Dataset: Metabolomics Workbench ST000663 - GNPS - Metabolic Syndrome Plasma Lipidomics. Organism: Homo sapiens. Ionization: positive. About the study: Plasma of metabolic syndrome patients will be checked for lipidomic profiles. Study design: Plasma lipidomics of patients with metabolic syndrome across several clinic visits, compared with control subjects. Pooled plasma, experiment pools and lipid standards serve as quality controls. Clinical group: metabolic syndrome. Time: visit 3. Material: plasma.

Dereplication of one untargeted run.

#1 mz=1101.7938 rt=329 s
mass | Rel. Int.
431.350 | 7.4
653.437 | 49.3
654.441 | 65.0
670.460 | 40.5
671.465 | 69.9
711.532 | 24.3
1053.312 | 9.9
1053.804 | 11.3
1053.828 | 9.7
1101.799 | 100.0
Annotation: No annotation.

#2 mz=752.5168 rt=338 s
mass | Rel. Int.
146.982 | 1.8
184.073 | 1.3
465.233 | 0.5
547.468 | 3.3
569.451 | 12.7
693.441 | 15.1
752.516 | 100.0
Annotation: Ion C40H76NNaO8P+, likely [M+Na]+ of C40H76NO8P; structure open. Likely class: Glycerophospholipids.
Annotated peaks: 752.516 C40H76NNaO8P+ (precursor); 693.441 C37H67NaO8P+; 146.982 C2H5NaO4P+

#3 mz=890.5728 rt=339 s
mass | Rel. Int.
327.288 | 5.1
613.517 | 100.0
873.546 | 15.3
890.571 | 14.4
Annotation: Ion C46H85NO13P+, likely [M+NH4]+ of C46H81O13P; structure open. Likely class: Glycerophospholipids.
Annotated peaks: 890.571 C46H85NO13P+ (precursor); 873.546 C46H82O13P+; 613.517 C40H69O4+; 327.288 C20H39O3+

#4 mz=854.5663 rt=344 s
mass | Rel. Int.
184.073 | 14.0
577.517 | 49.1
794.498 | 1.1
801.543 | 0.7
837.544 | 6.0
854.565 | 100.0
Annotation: The ion is best explained as C43H85NO13P+.
Annotated peaks: 854.565 C43H85NO13P+ (precursor); 837.544 C43H82O13P+; 577.517 C37H69O4+; 184.073 C5H15NO4P+

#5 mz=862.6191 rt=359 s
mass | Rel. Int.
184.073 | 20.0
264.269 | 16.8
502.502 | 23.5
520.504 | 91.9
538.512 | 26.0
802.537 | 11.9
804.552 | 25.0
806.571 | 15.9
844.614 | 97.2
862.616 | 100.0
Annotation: Level 4: C46H87NO13 | [M+H]+.
Annotated peaks: 862.616 C46H88NO13+ (precursor); 844.614 C46H86NO12+; 804.552 C43H80O13+•; 802.537 C43H78O13+•; 520.504 C34H66NO2+; 264.269 C18H34N+; 184.073 C9H12O4+•
